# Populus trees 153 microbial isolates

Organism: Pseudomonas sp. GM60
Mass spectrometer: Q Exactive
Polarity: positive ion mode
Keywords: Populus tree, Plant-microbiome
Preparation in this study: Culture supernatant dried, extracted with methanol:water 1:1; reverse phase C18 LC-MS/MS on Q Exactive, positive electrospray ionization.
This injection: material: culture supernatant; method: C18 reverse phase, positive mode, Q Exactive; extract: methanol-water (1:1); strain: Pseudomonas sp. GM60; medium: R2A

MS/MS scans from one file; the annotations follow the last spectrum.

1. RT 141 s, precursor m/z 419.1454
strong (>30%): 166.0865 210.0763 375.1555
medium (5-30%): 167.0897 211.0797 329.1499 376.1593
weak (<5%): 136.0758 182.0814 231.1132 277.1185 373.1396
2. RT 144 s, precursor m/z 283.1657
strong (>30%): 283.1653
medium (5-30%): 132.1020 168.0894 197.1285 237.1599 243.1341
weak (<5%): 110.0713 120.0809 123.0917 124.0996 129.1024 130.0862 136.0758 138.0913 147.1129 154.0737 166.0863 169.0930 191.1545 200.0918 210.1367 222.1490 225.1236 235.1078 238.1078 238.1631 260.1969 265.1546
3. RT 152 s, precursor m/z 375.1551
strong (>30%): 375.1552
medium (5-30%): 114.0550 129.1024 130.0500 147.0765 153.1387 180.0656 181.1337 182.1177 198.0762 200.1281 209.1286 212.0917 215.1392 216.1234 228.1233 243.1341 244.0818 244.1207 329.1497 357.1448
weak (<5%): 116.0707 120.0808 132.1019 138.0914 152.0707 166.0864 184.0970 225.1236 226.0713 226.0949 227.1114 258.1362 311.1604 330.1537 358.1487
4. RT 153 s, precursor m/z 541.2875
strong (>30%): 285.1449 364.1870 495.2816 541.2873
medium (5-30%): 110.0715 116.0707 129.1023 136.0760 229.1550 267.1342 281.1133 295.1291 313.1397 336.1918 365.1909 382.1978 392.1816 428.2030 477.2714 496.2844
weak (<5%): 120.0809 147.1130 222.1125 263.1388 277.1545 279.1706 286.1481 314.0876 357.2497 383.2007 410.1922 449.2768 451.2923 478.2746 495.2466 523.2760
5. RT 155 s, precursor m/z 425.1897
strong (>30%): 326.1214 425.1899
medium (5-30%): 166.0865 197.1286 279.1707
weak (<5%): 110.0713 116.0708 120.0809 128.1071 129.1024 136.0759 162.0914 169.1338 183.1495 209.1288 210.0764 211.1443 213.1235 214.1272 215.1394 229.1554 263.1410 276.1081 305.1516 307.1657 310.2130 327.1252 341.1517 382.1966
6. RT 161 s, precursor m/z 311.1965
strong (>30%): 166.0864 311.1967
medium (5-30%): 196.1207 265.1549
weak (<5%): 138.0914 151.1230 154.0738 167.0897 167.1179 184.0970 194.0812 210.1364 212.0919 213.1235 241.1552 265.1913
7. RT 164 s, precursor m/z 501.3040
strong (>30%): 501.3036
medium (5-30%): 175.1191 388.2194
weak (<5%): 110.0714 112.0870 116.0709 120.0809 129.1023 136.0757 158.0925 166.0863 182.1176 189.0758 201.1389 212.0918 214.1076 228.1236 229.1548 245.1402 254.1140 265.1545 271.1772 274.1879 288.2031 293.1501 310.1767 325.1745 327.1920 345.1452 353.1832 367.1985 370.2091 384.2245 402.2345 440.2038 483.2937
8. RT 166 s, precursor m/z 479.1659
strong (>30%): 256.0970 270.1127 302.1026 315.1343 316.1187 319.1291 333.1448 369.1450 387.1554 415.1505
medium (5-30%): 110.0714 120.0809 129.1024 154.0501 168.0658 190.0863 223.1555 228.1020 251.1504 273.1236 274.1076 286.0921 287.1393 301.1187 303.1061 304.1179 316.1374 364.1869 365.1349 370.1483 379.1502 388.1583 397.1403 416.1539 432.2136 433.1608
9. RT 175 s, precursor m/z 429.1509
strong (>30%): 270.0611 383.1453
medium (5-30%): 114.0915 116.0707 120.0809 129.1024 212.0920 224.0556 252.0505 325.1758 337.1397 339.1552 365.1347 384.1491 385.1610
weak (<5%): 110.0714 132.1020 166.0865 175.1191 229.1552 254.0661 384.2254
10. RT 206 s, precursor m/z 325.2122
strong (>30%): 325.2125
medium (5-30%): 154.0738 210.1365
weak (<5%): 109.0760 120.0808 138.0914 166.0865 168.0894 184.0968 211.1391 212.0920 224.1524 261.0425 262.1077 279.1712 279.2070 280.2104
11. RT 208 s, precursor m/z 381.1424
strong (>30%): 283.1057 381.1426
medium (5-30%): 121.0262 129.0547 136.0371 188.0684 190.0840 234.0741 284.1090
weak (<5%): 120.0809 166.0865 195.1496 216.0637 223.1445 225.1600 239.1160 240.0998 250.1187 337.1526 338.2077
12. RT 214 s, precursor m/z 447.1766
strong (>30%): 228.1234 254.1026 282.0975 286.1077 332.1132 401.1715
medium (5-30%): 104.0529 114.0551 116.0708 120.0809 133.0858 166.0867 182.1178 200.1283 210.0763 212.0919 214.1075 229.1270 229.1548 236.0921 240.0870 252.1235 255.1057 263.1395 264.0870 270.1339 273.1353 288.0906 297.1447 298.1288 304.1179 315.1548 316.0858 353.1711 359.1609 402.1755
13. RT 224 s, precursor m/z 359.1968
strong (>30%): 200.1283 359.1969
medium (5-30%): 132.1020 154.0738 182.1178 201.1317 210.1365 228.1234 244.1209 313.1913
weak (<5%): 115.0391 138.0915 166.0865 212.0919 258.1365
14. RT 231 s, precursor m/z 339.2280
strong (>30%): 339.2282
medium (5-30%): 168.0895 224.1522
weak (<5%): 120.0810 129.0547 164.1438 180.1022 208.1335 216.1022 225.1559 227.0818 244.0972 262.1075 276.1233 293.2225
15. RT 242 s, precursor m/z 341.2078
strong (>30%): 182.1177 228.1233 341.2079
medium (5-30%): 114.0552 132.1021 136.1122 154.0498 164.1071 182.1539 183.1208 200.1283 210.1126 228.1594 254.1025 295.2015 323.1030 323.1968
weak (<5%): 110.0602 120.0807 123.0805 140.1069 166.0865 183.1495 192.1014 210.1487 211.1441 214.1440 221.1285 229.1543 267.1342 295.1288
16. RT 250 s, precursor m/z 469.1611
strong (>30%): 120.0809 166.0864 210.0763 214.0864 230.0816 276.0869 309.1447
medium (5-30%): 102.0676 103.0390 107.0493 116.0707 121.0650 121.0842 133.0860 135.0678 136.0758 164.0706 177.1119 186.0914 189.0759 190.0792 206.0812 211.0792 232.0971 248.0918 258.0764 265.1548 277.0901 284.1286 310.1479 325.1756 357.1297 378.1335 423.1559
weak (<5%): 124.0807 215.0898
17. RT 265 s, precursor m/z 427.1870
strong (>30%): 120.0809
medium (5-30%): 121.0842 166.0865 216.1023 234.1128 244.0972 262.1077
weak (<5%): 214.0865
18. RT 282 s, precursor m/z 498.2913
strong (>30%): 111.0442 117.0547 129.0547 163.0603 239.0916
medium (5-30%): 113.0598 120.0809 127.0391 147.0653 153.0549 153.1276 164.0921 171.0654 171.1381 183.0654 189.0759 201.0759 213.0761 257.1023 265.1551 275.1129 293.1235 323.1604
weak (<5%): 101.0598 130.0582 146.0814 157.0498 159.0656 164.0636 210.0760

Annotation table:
1 (419.1454): Best ion formula, uncertain: C20H23N2O8+. Confidence 0.55.
Peaks: 136.0758 C8H10NO+ | 166.0865 C9H12NO2+ | 210.0763 C10H12NO4+ | 231.1132 C13H15N2O2+ | 329.1499 C18H21N2O4+ | 375.1555 C19H23N2O6+
2 (283.1657): C14H23N2O4+; most likely C14H22N2O4 as [M+H]+. No structure assigned. Class: Carboxylic acids and derivatives.
Peaks: 123.0917 C7H11N2+ | 132.1020 C6H14NO2+ | 136.0758 C8H10NO+ | 138.0913 C8H12NO+ | 166.0863 C9H12NO2+ | 168.0894 C8H12N2O2+• | 191.1545 C12H19N2+ | 197.1285 C10H17N2O2+ | 222.1490 C13H20NO2+ | 235.1078 C12H15N2O3+ | 237.1599 C13H21N2O2+ | 238.1078 C12H16NO4+ | 243.1341 C11H19N2O4+ | 265.1546 C14H21N2O3+ | 283.1653 C14H23N2O4+ precursor
3 (375.1551): C19H23N2O6+; most likely C19H22N2O6 as [M+H]+. No structure assigned.
Peaks: 114.0550 C5H8NO2+ | 116.0707 C5H10NO2+ | 130.0500 C5H8NO3+ | 132.1019 C6H14NO2+ | 138.0914 C8H12NO+ | 147.0765 C5H11N2O3+ | 152.0707 C8H10NO2+ | 153.1387 C9H17N2+ | 166.0864 C9H12NO2+ | 180.0656 C9H10NO3+ | 181.1337 C10H17N2O+ | 182.1177 C10H16NO2+ | 184.0970 C9H14NO3+ | 198.0762 C9H12NO4+ | 200.1281 C10H18NO3+ | 209.1286 C11H17N2O2+ | 212.0917 C10H14NO4+ | 216.1234 C10H18NO4+ | 225.1236 C11H17N2O3+ | 226.0713 C10H12NO5+ | 226.0949 C10H14N2O4+• | 228.1233 C11H18NO4+ | 243.1341 C11H19N2O4+ | 244.0818 C10H14NO6+ | 244.1207 C14H16N2O2+• | 258.1362 C15H18N2O2+• | 329.1497 C18H21N2O4+ | 357.1448 C19H21N2O5+ | 375.1552 C19H23N2O6+ precursor
4 (541.2875): C25H41N4O9+; most likely C25H40N4O9 as [M+H]+. No structure assigned. Confidence 0.90.
Peaks: 110.0715 C5H8N3+ | 116.0707 C5H10NO2+ | 136.0760 C8H10NO+ | 147.1130 C6H15N2O2+ | 222.1125 C12H16NO3+ | 229.1550 C11H21N2O3+ | 263.1388 C14H19N2O3+ | 267.1342 C13H19N2O4+ | 277.1545 C15H21N2O3+ | 279.1706 C15H23N2O3+ | 281.1133 C13H17N2O5+ | 285.1449 C13H21N2O5+ | 295.1291 C14H19N2O5+ | 313.1397 C14H21N2O6+ | 314.0876 C13H16NO8+ | 336.1918 C17H26N3O4+ | 357.2497 C17H33N4O4+ | 364.1870 C18H26N3O5+ | 382.1978 C18H28N3O6+ | 392.1816 C19H26N3O6+ | 410.1922 C19H28N3O7+ | 428.2030 C19H30N3O8+ | 449.2768 C23H37N4O5+ | 451.2923 C23H39N4O5+ | 477.2714 C24H37N4O6+ | 495.2816 C24H39N4O7+ | 523.2760 C25H39N4O8+ | 541.2873 C25H41N4O9+ precursor
5 (425.1897): C18H30N2NaO8+; most likely C18H30N2O8 as [M+Na]+. No structure assigned. Class: Carboxylic acids and derivatives. This ion alone may not settle the call. Confidence 0.91.
Peaks: 116.0708 C5H10NO2+ | 128.1071 C7H14NO+ | 136.0759 C8H10NO+ | 166.0865 C9H12NO2+ | 169.1338 C9H17N2O+ | 183.1495 C10H19N2O+ | 197.1286 C10H17N2O2+ | 209.1288 C11H17N2O2+ | 210.0764 C10H12NO4+ | 211.1443 C11H19N2O2+ | 213.1235 C10H17N2O3+ | 276.1081 C11H18NO7+ | 279.1707 C15H23N2O3+ | 326.1214 C13H21NNaO7+ | 425.1899 C18H30N2NaO8+ precursor
6 (311.1965): C16H27N2O4+; most likely C16H26N2O4 as [M+H]+. No structure assigned. Confidence 0.84.
Peaks: 138.0914 C8H12NO+ | 166.0864 C9H12NO2+ | 167.1179 C9H15N2O+ | 184.0970 C9H14NO3+ | 194.0812 C10H12NO3+ | 196.1207 C10H16N2O2+• | 212.0919 C10H14NO4+ | 213.1235 C10H17N2O3+ | 241.1552 C12H21N2O3+ | 265.1549 C14H21N2O3+ | 265.1913 C15H25N2O2+ | 311.1967 C16H27N2O4+ precursor
7 (501.3040): C22H41N6O7+; most likely C22H40N6O7 as [M+H]+. No structure assigned.
Peaks: 110.0714 C5H8N3+ | 112.0870 C5H10N3+ | 116.0709 C5H10NO2+ | 136.0757 C8H10NO+ | 158.0925 C6H12N3O2+ | 166.0863 C9H12NO2+ | 175.1191 C6H15N4O2+ | 182.1176 C10H16NO2+ | 189.0758 C8H13O5+ | 201.1389 C13H17N2+ | 212.0918 C10H14NO4+ | 214.1076 C10H16NO4+ | 228.1236 C11H18NO4+ | 229.1548 C11H21N2O3+ | 245.1402 C13H17N4O+ | 254.1140 C11H16N3O4+ | 265.1545 C14H21N2O3+ | 271.1772 C12H23N4O3+ | 274.1879 C11H24N5O3+ | 288.2031 C12H26N5O3+ | 293.1501 C15H21N2O4+ | 310.1767 C15H24N3O4+ | 327.1920 C16H27N2O5+ | 353.1832 C16H25N4O5+ | 367.1985 C17H27N4O5+ | 370.2091 C16H28N5O5+ | 384.2245 C17H30N5O5+ | 388.2194 C16H30N5O6+ | 402.2345 C17H32N5O6+ | 483.2937 C22H39N6O6+ | 501.3036 C22H41N6O7+ precursor
8 (479.1659): C22H27N2O10+; most likely C22H26N2O10 as [M+H]+. No structure assigned.
Peaks: 154.0501 C7H8NO3+ | 168.0658 C8H10NO3+ | 190.0863 C11H12NO2+ | 228.1020 C14H14NO2+ | 256.0970 C15H14NO3+ | 270.1127 C16H16NO3+ | 273.1236 C15H17N2O3+ | 274.1076 C15H16NO4+ | 286.0921 C12H16NO7+ | 287.1393 C16H19N2O3+ | 301.1187 C16H17N2O4+ | 302.1026 C16H16NO5+ | 304.1179 C16H18NO5+ | 315.1343 C17H19N2O4+ | 316.1187 C17H18NO5+ | 319.1291 C16H19N2O5+ | 333.1448 C17H21N2O5+ | 365.1349 C17H21N2O7+ | 369.1450 C20H21N2O5+ | 379.1502 C18H23N2O7+ | 387.1554 C20H23N2O6+ | 397.1403 C21H21N2O6+ | 415.1505 C21H23N2O7+ | 433.1608 C21H25N2O8+
9 (429.1509): Formula C18H24N2O10 ([M+H]+), rings plus double bonds: 8. No structure assigned.
Peaks: 114.0915 C6H12NO+ | 116.0707 C5H10NO2+ | 212.0920 C10H14NO4+ | 224.0556 C10H10NO5+ | 229.1552 C11H21N2O3+ | 252.0505 C11H10NO6+ | 270.0611 C11H12NO7+ | 337.1397 C16H21N2O6+ | 339.1552 C16H23N2O6+ | 365.1347 C17H21N2O7+ | 383.1453 C17H23N2O8+ | 385.1610 C17H25N2O8+
10 (325.2122): Composition C17H29N2O4+; not identified further. Class: Carboxylic acids and derivatives.
Peaks: 109.0760 C6H9N2+ | 138.0914 C8H12NO+ | 154.0738 C7H10N2O2+• | 166.0865 C9H12NO2+ | 168.0894 C8H12N2O2+• | 184.0968 C9H14NO3+ | 210.1365 C11H18N2O2+• | 212.0920 C10H14NO4+ | 224.1524 C12H20N2O2+• | 279.1712 C15H23N2O3+ | 279.2070 C16H27N2O2+ | 325.2125 C17H29N2O4+ precursor
11 (381.1424): C19H22N2NaO5+; most likely C19H22N2O5 as [M+Na]+. No structure assigned. Class: Carboxylic acids and derivatives.
Peaks: 121.0262 C5H6NaO2+ | 129.0547 C6H9O3+ | 136.0371 C5H7NNaO2+ | 166.0865 C9H12NO2+ | 188.0684 C9H11NNaO2+ | 190.0840 C9H13NNaO2+ | 195.1496 C11H19N2O+ | 234.0741 C10H13NNaO4+ | 239.1160 C13H16N2NaO+ | 240.0998 C13H15NNaO2+ | 283.1057 C14H16N2NaO3+ | 337.1526 C18H22N2NaO3+ | 381.1426 C19H22N2NaO5+ precursor
12 (447.1766): C22H27N2O8+; most likely C22H26N2O8 as [M+H]+. No structure assigned.
Peaks: 114.0551 C5H8NO2+ | 116.0708 C5H10NO2+ | 133.0858 C6H13O3+ | 166.0867 C9H12NO2+ | 182.1178 C10H16NO2+ | 200.1283 C10H18NO3+ | 210.0763 C10H12NO4+ | 212.0919 C10H14NO4+ | 214.1075 C10H16NO4+ | 228.1234 C11H18NO4+ | 229.1548 C11H21N2O3+ | 236.0921 C12H14NO4+ | 240.0870 C11H14NO5+ | 252.1235 C13H18NO4+ | 254.1026 C12H16NO5+ | 263.1395 C14H19N2O3+ | 264.0870 C13H14NO5+ | 270.1339 C13H20NO5+ | 282.0975 C13H16NO6+ | 286.1077 C16H16NO4+ | 297.1447 C14H21N2O5+ | 298.1288 C14H20NO6+ | 304.1179 C16H18NO5+ | 315.1548 C14H23N2O6+ | 332.1132 C17H18NO6+ | 359.1609 C19H23N2O5+ | 401.1715 C21H25N2O6+
13 (359.1968): C20H27N2O4+; most likely C20H26N2O4 as [M+H]+. No structure assigned.
Peaks: 115.0391 C5H7O3+ | 132.1020 C6H14NO2+ | 138.0915 C8H12NO+ | 182.1178 C10H16NO2+ | 200.1283 C10H18NO3+ | 228.1234 C11H18NO4+ | 244.1209 C14H16N2O2+• | 313.1913 C19H25N2O2+ | 359.1969 C20H27N2O4+ precursor
14 (339.2280): Best ion formula, uncertain: C18H31N2O4+.
Peaks: 129.0547 C6H9O3+ | 168.0895 C8H12N2O2+• | 180.1022 C10H14NO2+ | 208.1335 C12H18NO2+ | 224.1522 C12H20N2O2+• | 293.2225 C17H29N2O2+ | 339.2282 C18H31N2O4+ precursor
15 (341.2078): C17H29N2O5+; most likely C17H28N2O5 as [M+H]+. No structure assigned. Class: Carboxylic acids and derivatives.
Peaks: 114.0552 C5H8NO2+ | 132.1021 C6H14NO2+ | 136.1122 C9H14N+ | 154.0498 C7H8NO3+ | 164.1071 C10H14NO+ | 182.1177 C10H16NO2+ | 182.1539 C11H20NO+ | 192.1014 C11H14NO2+ | 200.1283 C10H18NO3+ | 210.1126 C11H16NO3+ | 211.1441 C11H19N2O2+ | 214.1440 C11H20NO3+ | 221.1285 C12H17N2O2+ | 228.1233 C11H18NO4+ | 228.1594 C12H22NO3+ | 229.1543 C11H21N2O3+ | 254.1025 C12H16NO5+ | 267.1342 C13H19N2O4+ | 295.2015 C16H27N2O3+ | 323.1968 C17H27N2O4+ | 341.2079 C17H29N2O5+ precursor
16 (469.1611): Formula only (level 4): ion C24H25N2O8+; adduct uncertain.
Peaks: 103.0390 C4H7O3+ | 107.0493 C7H7O+ | 116.0707 C5H10NO2+ | 121.0650 C8H9O+ | 133.0860 C6H13O3+ | 136.0758 C8H10NO+ | 164.0706 C9H10NO2+ | 166.0864 C9H12NO2+ | 177.1119 C8H17O4+ | 186.0914 C12H12NO+ | 189.0759 C8H13O5+ | 206.0812 C11H12NO3+ | 210.0763 C10H12NO4+ | 214.0864 C13H12NO2+ | 230.0816 C13H12NO3+ | 232.0971 C13H14NO3+ | 248.0918 C13H14NO4+ | 258.0764 C14H12NO4+ | 276.0869 C14H14NO5+ | 284.1286 C17H18NO3+ | 378.1335 C22H20NO5+ | 423.1559 C23H23N2O6+
17 (427.1870): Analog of Valylphenylalanine (CC(C)C(N)C(=O)NC(Cc1ccccc1)C(=O)O); mass difference +162.0317, +C9H6O3. Likely C23H26N2O6, observed as [M+H]+. The link is tentative.
Peaks: 166.0865 C9H12NO2+ | 234.1128 C13H16NO3+
18 (498.2913): Composition C22H44NO11+; not identified further. Confidence 1.00.
Peaks: 111.0442 C6H7O2+ | 113.0598 C6H9O2+ | 117.0547 C5H9O3+ | 127.0391 C6H7O3+ | 129.0547 C6H9O3+ | 147.0653 C6H11O4+ | 153.0549 C8H9O3+ | 153.1276 C10H17O+ | 159.0656 C7H11O4+ | 163.0603 C6H11O5+ | 164.0921 C6H14NO4+ | 171.0654 C8H11O4+ | 171.1381 C10H19O2+ | 183.0654 C9H11O4+ | 189.0759 C8H13O5+ | 201.0759 C9H13O5+ | 213.0761 C10H13O5+ | 239.0916 C12H15O5+ | 257.1023 C12H17O6+ | 293.1235 C12H21O8+
